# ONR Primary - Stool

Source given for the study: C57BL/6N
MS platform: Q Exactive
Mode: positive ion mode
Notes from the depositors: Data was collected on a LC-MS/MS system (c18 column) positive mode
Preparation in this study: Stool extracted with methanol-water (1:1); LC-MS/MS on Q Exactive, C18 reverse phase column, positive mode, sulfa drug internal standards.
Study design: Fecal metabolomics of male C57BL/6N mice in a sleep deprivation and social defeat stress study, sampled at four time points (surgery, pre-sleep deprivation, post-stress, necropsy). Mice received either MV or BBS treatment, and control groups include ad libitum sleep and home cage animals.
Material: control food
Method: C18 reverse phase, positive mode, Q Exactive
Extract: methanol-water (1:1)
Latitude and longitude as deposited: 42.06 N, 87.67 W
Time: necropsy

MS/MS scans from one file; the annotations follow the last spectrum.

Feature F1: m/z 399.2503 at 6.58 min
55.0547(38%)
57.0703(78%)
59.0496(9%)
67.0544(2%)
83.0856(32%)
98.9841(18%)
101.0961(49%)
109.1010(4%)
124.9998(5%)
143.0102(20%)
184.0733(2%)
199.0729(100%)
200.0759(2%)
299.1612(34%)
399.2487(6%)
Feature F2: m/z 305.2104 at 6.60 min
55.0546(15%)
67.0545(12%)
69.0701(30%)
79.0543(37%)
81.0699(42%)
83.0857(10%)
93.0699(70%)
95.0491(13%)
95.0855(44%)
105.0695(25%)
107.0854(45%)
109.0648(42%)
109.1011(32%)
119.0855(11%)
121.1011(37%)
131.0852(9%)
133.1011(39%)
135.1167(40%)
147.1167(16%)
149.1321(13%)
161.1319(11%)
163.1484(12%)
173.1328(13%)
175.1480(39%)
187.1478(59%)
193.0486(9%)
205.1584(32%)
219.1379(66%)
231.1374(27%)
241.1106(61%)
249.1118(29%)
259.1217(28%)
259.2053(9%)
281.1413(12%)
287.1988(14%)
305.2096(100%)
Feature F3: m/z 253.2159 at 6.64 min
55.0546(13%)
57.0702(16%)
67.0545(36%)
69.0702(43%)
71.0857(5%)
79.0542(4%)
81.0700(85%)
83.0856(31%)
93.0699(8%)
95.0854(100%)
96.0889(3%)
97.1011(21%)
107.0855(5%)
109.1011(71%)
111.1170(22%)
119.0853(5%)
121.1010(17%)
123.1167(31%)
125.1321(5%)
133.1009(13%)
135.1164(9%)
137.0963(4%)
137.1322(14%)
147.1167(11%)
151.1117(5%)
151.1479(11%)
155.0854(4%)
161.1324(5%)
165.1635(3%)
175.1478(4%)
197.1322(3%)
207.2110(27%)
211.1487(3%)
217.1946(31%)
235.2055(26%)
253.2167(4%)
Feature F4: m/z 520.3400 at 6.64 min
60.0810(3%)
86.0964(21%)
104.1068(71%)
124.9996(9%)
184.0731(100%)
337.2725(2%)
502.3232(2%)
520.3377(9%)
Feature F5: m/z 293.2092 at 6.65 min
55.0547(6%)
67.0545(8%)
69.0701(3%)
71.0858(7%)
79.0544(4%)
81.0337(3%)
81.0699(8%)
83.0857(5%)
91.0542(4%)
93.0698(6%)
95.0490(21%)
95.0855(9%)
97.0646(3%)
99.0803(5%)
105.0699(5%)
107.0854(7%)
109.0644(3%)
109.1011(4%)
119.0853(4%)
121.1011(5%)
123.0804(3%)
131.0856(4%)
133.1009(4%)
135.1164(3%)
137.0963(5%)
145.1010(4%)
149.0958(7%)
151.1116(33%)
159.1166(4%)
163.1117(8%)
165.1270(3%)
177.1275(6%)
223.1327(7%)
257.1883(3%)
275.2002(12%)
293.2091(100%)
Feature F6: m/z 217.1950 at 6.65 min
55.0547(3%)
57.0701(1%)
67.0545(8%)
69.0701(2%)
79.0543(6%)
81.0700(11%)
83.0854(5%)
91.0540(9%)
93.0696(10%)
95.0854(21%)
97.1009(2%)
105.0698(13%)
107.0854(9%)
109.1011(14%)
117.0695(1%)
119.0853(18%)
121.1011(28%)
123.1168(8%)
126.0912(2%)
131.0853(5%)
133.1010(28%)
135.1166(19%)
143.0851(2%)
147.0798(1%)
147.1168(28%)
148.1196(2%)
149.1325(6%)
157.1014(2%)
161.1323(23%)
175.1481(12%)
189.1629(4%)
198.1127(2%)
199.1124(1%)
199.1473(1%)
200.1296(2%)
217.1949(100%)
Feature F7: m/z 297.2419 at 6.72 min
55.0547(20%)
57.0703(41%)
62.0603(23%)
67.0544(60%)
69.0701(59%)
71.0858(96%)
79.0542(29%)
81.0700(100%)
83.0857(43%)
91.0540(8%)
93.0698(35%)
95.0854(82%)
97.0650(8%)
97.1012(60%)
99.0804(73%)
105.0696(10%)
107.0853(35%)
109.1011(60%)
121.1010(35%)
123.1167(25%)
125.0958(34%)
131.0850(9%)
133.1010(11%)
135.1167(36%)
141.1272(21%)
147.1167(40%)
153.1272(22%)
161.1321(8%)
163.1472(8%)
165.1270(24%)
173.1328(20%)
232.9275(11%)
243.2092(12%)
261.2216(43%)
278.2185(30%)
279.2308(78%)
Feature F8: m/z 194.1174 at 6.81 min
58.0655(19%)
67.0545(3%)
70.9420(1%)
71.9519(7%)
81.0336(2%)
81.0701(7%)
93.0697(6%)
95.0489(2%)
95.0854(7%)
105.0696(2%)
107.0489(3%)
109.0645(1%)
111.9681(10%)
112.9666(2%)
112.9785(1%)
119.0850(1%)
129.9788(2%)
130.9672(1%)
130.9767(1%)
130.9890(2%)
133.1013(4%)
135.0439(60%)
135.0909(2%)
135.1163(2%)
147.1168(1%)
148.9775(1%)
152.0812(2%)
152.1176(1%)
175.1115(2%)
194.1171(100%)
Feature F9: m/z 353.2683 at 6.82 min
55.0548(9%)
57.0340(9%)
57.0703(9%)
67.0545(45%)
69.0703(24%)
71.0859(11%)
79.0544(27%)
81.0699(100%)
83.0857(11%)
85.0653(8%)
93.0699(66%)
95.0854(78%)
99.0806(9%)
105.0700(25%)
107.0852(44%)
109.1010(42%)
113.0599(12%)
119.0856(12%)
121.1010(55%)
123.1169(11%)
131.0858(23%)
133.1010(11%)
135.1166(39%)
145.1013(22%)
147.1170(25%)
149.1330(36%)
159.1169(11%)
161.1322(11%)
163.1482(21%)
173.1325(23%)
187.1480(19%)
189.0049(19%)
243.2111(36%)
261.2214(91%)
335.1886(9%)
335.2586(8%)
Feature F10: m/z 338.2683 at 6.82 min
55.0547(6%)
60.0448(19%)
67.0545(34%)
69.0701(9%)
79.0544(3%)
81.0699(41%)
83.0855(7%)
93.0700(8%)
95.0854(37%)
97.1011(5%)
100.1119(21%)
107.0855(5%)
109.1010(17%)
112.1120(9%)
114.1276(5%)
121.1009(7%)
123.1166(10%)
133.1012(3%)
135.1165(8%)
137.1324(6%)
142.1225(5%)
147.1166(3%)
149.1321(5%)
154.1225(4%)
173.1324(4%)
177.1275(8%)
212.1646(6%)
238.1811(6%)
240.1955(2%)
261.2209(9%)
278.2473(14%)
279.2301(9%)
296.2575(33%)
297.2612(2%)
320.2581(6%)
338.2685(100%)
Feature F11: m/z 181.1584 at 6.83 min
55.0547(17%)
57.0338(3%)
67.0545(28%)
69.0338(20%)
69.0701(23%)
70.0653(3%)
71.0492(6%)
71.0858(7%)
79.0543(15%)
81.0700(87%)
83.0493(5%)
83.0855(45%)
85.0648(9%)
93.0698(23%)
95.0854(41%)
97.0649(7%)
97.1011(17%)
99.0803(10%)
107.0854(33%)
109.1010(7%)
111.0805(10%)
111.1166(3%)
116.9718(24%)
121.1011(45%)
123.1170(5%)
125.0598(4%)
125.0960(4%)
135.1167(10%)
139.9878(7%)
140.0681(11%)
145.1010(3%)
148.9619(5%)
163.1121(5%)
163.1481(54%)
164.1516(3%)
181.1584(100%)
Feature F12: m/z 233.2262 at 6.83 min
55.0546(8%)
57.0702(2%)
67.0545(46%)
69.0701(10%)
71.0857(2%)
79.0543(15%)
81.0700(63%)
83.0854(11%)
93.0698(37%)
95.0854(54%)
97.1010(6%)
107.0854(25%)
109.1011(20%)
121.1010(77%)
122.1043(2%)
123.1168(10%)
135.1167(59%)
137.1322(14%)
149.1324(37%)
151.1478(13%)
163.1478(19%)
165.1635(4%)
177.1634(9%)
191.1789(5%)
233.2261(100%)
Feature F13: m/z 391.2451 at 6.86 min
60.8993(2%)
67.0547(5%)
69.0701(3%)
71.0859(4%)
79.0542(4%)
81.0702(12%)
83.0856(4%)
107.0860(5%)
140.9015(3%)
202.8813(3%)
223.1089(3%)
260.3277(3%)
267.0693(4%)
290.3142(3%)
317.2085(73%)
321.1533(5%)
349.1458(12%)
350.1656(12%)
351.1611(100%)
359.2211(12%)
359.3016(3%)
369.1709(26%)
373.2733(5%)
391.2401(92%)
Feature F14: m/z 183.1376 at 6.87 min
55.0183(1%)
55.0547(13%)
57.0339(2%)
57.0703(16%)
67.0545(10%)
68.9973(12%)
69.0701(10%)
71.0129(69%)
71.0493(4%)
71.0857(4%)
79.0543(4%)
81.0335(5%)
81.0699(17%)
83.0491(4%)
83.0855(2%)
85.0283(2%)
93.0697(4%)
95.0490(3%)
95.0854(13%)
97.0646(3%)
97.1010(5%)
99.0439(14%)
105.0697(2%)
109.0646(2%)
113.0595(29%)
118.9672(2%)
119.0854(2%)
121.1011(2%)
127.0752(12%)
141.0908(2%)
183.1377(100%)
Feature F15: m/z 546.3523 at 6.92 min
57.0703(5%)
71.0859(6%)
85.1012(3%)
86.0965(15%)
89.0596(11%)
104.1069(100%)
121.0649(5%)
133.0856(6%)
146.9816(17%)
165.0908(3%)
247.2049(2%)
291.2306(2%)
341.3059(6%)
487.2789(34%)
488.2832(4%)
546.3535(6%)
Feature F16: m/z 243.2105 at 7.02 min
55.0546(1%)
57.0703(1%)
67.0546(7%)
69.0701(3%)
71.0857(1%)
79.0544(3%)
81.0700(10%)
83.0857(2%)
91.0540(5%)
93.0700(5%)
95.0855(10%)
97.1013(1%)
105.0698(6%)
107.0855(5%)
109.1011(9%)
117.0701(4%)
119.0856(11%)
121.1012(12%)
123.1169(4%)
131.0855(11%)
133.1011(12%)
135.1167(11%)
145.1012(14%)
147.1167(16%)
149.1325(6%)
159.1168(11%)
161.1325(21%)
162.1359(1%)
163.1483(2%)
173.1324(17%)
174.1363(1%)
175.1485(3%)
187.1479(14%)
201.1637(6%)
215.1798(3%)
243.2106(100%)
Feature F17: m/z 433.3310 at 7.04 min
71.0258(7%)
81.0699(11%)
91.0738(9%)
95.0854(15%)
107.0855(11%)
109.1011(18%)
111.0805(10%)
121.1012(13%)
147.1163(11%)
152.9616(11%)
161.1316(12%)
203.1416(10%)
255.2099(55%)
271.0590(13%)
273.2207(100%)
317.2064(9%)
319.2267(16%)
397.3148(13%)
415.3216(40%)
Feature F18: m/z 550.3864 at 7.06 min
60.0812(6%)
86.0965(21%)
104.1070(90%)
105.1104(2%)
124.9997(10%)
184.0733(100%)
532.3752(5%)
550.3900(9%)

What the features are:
F1 (399.2503): Tri(butoxyethyl)phosphate, CCCCOCCOP(=O)(OCCOCCCC)OCCOCCCC; C18H39O7P, [M+H]+. No standard was run. Class: Organic phosphoric acids and derivatives.
Possible structures for C18H39O7P [M+H]+ (probability): Tri(butoxyethyl)phosphate, CCCCOCCOP(=O)(OCCOCCCC)OCCOCCCC, p=97%; other, p=3%
Peaks: 399.2487 = C18H40O7P+ (precursor); 299.1612 = C12H28O6P+ (*OP(=O)(OCCOCCCC)OCCOCCCC); 199.0729 = C6H16O5P+; 143.0102 = C2H8O5P+; 124.9998 = C2H6O4P+; 109.1010 = C8H13+; 101.0961 = C6H13O+ (*CCOCCCC); 98.9841 = H4O4P+; 83.0856 = C6H11+; 59.0496 = C3H7O+; 57.0703 = C4H9+ (*CCCC); 55.0547 = C4H7+
F2 (305.2104): The ion is C19H29O3+. Estimated probability 1.00.
Peaks: 305.2096 = C19H29O3+ (precursor); 259.2053 = C18H27O+ (CH2O2 lost); 231.1374 = C15H19O2+ (C4H10O lost); 219.1379 = C14H19O2+ (C5H10O lost); 205.1584 = C14H21O+; 187.1478 = C14H19+; 175.1480 = C13H19+; 173.1328 = C13H17+; 163.1484 = C12H19+; 161.1319 = C12H17+; 149.1321 = C11H17+; 147.1167 = C11H15+; 135.1167 = C10H15+; 133.1011 = C10H13+; 131.0852 = C10H11+; 121.1011 = C9H13+; 119.0855 = C9H11+; 109.1011 = C8H13+; 109.0648 = C7H9O+; 107.0854 = C8H11+; 105.0695 = C8H9+; 95.0855 = C7H11+; 95.0491 = C6H7O+; 93.0699 = C7H9+; 83.0857 = C6H11+; 81.0699 = C6H9+; 79.0543 = C6H7+; 69.0701 = C5H9+; 67.0545 = C5H7+; 55.0546 = C4H7+
F3 (253.2159): The ion is C16H29O2+. Estimated probability 1.00.
Peaks: 253.2167 = C16H29O2+ (precursor); 235.2055 = C16H27O+ (H2O lost); 217.1946 = C16H25+ (2 H2O lost); 207.2110 = C15H27+ (CH2O2 lost); 175.1478 = C13H19+ (C3H10O2 lost); 151.1479 = C11H19+; 151.1117 = C10H15O+; 137.1322 = C10H17+; 135.1164 = C10H15+; 133.1009 = C10H13+; 125.1321 = C9H17+; 123.1167 = C9H15+; 121.1010 = C9H13+; 119.0853 = C9H11+; 111.1170 = C8H15+; 109.1011 = C8H13+; 107.0855 = C8H11+; 97.1011 = C7H13+; 95.0854 = C7H11+; 93.0699 = C7H9+; 83.0856 = C6H11+; 81.0700 = C6H9+; 79.0542 = C6H7+; 71.0857 = C5H11+; 69.0702 = C5H9+; 67.0545 = C5H7+; 57.0702 = C4H9+; 55.0546 = C4H7+
F4 (520.3400): Lipid: LPC 18:2 (C26H50NO7P, [M+H]+). The chain is known only by its carbons and double bonds.
Peaks: 520.3377 = C26H51NO7P+ (precursor); 184.0731 = C5H15NO4P+; 124.9996 = C2H6O4P+; 104.1068 = C5H14NO+; 86.0964 = C5H12N+
F5 (293.2092): The ion is C18H29O3+.
Peaks: 293.2091 = C18H29O3+ (precursor); 275.2002 = C18H27O2+ (H2O lost); 223.1327 = C13H19O3+ (C5H10 lost); 177.1275 = C12H17O+; 165.1270 = C11H17O+; 163.1117 = C11H15O+; 159.1166 = C12H15+; 151.1116 = C10H15O+; 149.0958 = C10H13O+; 145.1010 = C11H13+; 137.0963 = C9H13O+; 135.1164 = C10H15+; 133.1009 = C10H13+; 131.0856 = C10H11+; 123.0804 = C8H11O+; 121.1011 = C9H13+; 119.0853 = C9H11+; 109.1011 = C8H13+; 109.0644 = C7H9O+; 107.0854 = C8H11+; 105.0699 = C8H9+; 99.0803 = C6H11O+; 97.0646 = C6H9O+; 95.0855 = C7H11+; 95.0490 = C6H7O+; 93.0698 = C7H9+; 91.0542 = C7H7+; 83.0857 = C6H11+; 81.0699 = C6H9+; 81.0337 = C5H5O+; 79.0544 = C6H7+; 71.0858 = C5H11+; 69.0701 = C5H9+; 67.0545 = C5H7+; 55.0547 = C4H7+
F6 (217.1950): The ion is C16H25+. Estimated probability 1.00.
Peaks: 217.1949 = C16H25+ (precursor); 189.1629 = C14H21+ (C2H4 lost); 175.1481 = C13H19+ (C3H6 lost); 161.1323 = C12H17+ (C4H8 lost); 149.1325 = C11H17+ (C5H8 lost); 147.1168 = C11H15+ (C5H10 lost); 135.1166 = C10H15+ (C6H10 lost); 133.1010 = C10H13+ (C6H12 lost); 131.0853 = C10H11+ (C6H14 lost); 123.1168 = C9H15+ (C7H10 lost); 121.1011 = C9H13+ (C7H12 lost); 119.0853 = C9H11+ (C7H14 lost); 109.1011 = C8H13+; 107.0854 = C8H11+; 105.0698 = C8H9+; 97.1009 = C7H13+; 95.0854 = C7H11+; 93.0696 = C7H9+; 91.0540 = C7H7+; 83.0854 = C6H11+; 81.0700 = C6H9+; 79.0543 = C6H7+; 69.0701 = C5H9+; 67.0545 = C5H7+; 55.0547 = C4H7+
F7 (297.2419): The ion is C18H33O3+. Estimated probability 1.00.
Peaks: 279.2308 = C18H31O2+ (H2O lost); 261.2216 = C18H29O+ (2 H2O lost); 165.1270 = C11H17O+; 163.1472 = C12H19+; 161.1321 = C12H17+; 153.1272 = C10H17O+; 147.1167 = C11H15+; 141.1272 = C9H17O+; 135.1167 = C10H15+; 133.1010 = C10H13+; 131.0850 = C10H11+; 125.0958 = C8H13O+; 123.1167 = C9H15+; 121.1010 = C9H13+; 109.1011 = C8H13+; 107.0853 = C8H11+; 105.0696 = C8H9+; 99.0804 = C6H11O+; 97.1012 = C7H13+; 97.0650 = C6H9O+; 95.0854 = C7H11+; 93.0698 = C7H9+; 91.0540 = C7H7+; 83.0857 = C6H11+; 81.0700 = C6H9+; 79.0542 = C6H7+; 71.0858 = C5H11+; 69.0701 = C5H9+; 67.0544 = C5H7+; 57.0703 = C4H9+; 55.0547 = C4H7+
F8 (194.1174): The ion is C11H16NO2+.
Possible structures for C11H16NO2 [M]+ (probability): (4-carboxyphenyl)methyl-trimethylazanium, C[N+](C)(C)Cc1ccc(C(=O)O)cc1, p=30%; other, p=70%
Peaks: 194.1171 = C11H16NO2+ (precursor); 135.0439 = C8H7O2+ (C3H9N lost); 133.1013 = C10H13+ (CH3NO2 lost); 107.0489 = C7H7O+ (C4H9NO lost); 95.0854 = C7H11+ (C4H5NO2 lost); 93.0697 = C7H9+; 81.0701 = C6H9+; 67.0545 = C5H7+; 58.0655 = C3H8N+
F9 (353.2683): [M+H]+ of MG 18:3, C21H36O4.
Peaks: 335.2586 = C21H35O3+ (H2O lost); 261.2214 = C18H29O+ (C3H8O3 lost); 243.2111 = C18H27+; 187.1480 = C14H19+; 173.1325 = C13H17+; 163.1482 = C12H19+; 161.1322 = C12H17+; 159.1169 = C12H15+; 149.1330 = C11H17+; 147.1170 = C11H15+; 145.1013 = C11H13+; 135.1166 = C10H15+; 133.1010 = C10H13+; 131.0858 = C10H11+; 123.1169 = C9H15+; 121.1010 = C9H13+; 119.0856 = C9H11+; 113.0599 = C6H9O2+; 109.1010 = C8H13+; 107.0852 = C8H11+; 105.0700 = C8H9+; 99.0806 = C6H11O+; 95.0854 = C7H11+; 93.0699 = C7H9+; 85.0653 = C5H9O+; 83.0857 = C6H11+; 81.0699 = C6H9+; 79.0544 = C6H7+; 71.0859 = C5H11+; 69.0703 = C5H9+; 67.0545 = C5H7+; 57.0703 = C4H9+; 57.0340 = C3H5O+; 55.0548 = C4H7+
F10 (338.2683): The ion is C20H36NO3+. Estimated probability 1.00.
Peaks: 338.2685 = C20H36NO3+ (precursor); 320.2581 = C20H34NO2+ (H2O lost); 296.2575 = C18H34NO2+ (C2H2O lost); 278.2473 = C18H32NO+ (C2H4O2 lost); 261.2209 = C18H29O+ (C2H7NO2 lost); 240.1955 = C14H26NO2+ (C6H10O lost); 212.1646 = C12H22NO2+; 177.1275 = C12H17O+; 173.1324 = C13H17+; 154.1225 = C9H16NO+; 149.1321 = C11H17+; 147.1166 = C11H15+; 142.1225 = C8H16NO+; 137.1324 = C10H17+; 135.1165 = C10H15+; 133.1012 = C10H13+; 123.1166 = C9H15+; 121.1009 = C9H13+; 114.1276 = C7H16N+; 112.1120 = C7H14N+; 109.1010 = C8H13+; 107.0855 = C8H11+; 100.1119 = C6H14N+; 97.1011 = C7H13+; 95.0854 = C7H11+; 93.0700 = C7H9+; 83.0855 = C6H11+; 81.0699 = C6H9+; 79.0544 = C6H7+; 69.0701 = C5H9+; 67.0545 = C5H7+; 60.0448 = C2H6NO+; 55.0547 = C4H7+
F11 (181.1584): The ion is C12H21O+. Estimated probability 1.00.
Peaks: 181.1584 = C12H21O+ (precursor); 163.1481 = C12H19+ (H2O lost); 135.1167 = C10H15+ (C2H6O lost); 125.0960 = C8H13O+ (C4H8 lost); 123.1170 = C9H15+ (C3H6O lost); 121.1011 = C9H13+ (C3H8O lost); 111.0805 = C7H11O+ (C5H10 lost); 109.1010 = C8H13+ (C4H8O lost); 107.0854 = C8H11+ (C4H10O lost); 99.0803 = C6H11O+ (C6H10 lost); 97.1011 = C7H13+ (C5H8O lost); 97.0649 = C6H9O+ (C6H12 lost); 95.0854 = C7H11+ (C5H10O lost); 93.0698 = C7H9+ (C5H12O lost); 85.0648 = C5H9O+ (C7H12 lost); 83.0855 = C6H11+ (C6H10O lost); 83.0493 = C5H7O+ (C7H14 lost); 81.0700 = C6H9+; 79.0543 = C6H7+; 71.0858 = C5H11+; 71.0492 = C4H7O+; 69.0701 = C5H9+; 69.0338 = C4H5O+; 67.0545 = C5H7+; 55.0547 = C4H7+
F12 (233.2262): The ion is C17H29+. Estimated probability 1.00.
Peaks: 233.2261 = C17H29+ (precursor); 191.1789 = C14H23+ (C3H6 lost); 177.1634 = C13H21+ (C4H8 lost); 165.1635 = C12H21+ (C5H8 lost); 163.1478 = C12H19+ (C5H10 lost); 151.1478 = C11H19+ (C6H10 lost); 149.1324 = C11H17+ (C6H12 lost); 137.1322 = C10H17+ (C7H12 lost); 135.1167 = C10H15+ (C7H14 lost); 123.1168 = C9H15+; 121.1010 = C9H13+; 109.1011 = C8H13+; 107.0854 = C8H11+; 97.1010 = C7H13+; 95.0854 = C7H11+; 93.0698 = C7H9+; 83.0854 = C6H11+; 81.0700 = C6H9+; 79.0543 = C6H7+; 69.0701 = C5H9+; 67.0545 = C5H7+; 55.0546 = C4H7+
F13 (391.2451): Unassigned.
F14 (183.1376): The ion is C11H19O2+.
Peaks: 183.1377 = C11H19O2+ (precursor); 127.0752 = C7H11O2+ (C4H8 lost); 113.0595 = C6H9O2+ (C5H10 lost); 99.0439 = C5H7O2+ (C6H12 lost); 97.1010 = C7H13+ (C4H6O2 lost); 97.0646 = C6H9O+ (C5H10O lost); 95.0854 = C7H11+ (C4H8O2 lost); 95.0490 = C6H7O+ (C5H12O lost); 93.0697 = C7H9+ (C4H10O2 lost); 83.0491 = C5H7O+; 81.0699 = C6H9+; 81.0335 = C5H5O+; 79.0543 = C6H7+; 71.0857 = C5H11+; 71.0493 = C4H7O+; 71.0129 = C3H3O2+; 69.0701 = C5H9+; 68.9973 = C3HO2+; 67.0545 = C5H7+; 57.0703 = C4H9+; 55.0547 = C4H7+
F15 (546.3523): C26H54NO7P, seen as [M+Na]+: LPC 18:0.
Peaks: 546.3535 = C26H54NNaO7P+ (precursor); 487.2789 = C23H45NaO7P+ (C3H9N lost); 341.3059 = C21H41O3+; 146.9816 = C2H5NaO4P+; 104.1069 = C5H14NO+; 86.0965 = C5H12N+; 85.1012 = C6H13+; 71.0859 = C5H11+; 57.0703 = C4H9+
F16 (243.2105): The ion is C18H27+.
Peaks: 243.2106 = C18H27+ (precursor); 215.1798 = C16H23+ (C2H4 lost); 201.1637 = C15H21+ (C3H6 lost); 187.1479 = C14H19+ (C4H8 lost); 175.1485 = C13H19+ (C5H8 lost); 173.1324 = C13H17+ (C5H10 lost); 163.1483 = C12H19+ (C6H8 lost); 161.1325 = C12H17+ (C6H10 lost); 159.1168 = C12H15+ (C6H12 lost); 149.1325 = C11H17+ (C7H10 lost); 147.1167 = C11H15+ (C7H12 lost); 145.1012 = C11H13+ (C7H14 lost); 135.1167 = C10H15+; 133.1011 = C10H13+; 131.0855 = C10H11+; 123.1169 = C9H15+; 121.1012 = C9H13+; 119.0856 = C9H11+; 117.0701 = C9H9+; 109.1011 = C8H13+; 107.0855 = C8H11+; 105.0698 = C8H9+; 97.1013 = C7H13+; 95.0855 = C7H11+; 93.0700 = C7H9+; 91.0540 = C7H7+; 83.0857 = C6H11+; 81.0700 = C6H9+; 79.0544 = C6H7+; 69.0701 = C5H9+; 67.0546 = C5H7+; 57.0703 = C4H9+; 55.0546 = C4H7+
F17 (433.3310): The ion is C27H45O4+. Estimated probability 1.00.
Peaks: 415.3216 = C27H43O3+ (H2O lost); 319.2267 = C20H31O3+; 273.2207 = C19H29O+; 255.2099 = C19H27+; 161.1316 = C12H17+; 147.1163 = C11H15+; 121.1012 = C9H13+; 111.0805 = C7H11O+; 109.1011 = C8H13+; 107.0855 = C8H11+; 95.0854 = C7H11+; 81.0699 = C6H9+
F18 (550.3864): [M+H]+ of LPC 20:1, C28H56NO7P (rule-based lipid annotation). The chain is known only by its carbons and double bonds.
Peaks: 550.3900 = C28H57NO7P+ (precursor); 532.3752 = C28H55NO6P+ (H2O lost); 184.0733 = C5H15NO4P+; 124.9997 = C2H6O4P+; 104.1070 = C5H14NO+; 86.0965 = C5H12N+; 60.0812 = C3H10N+
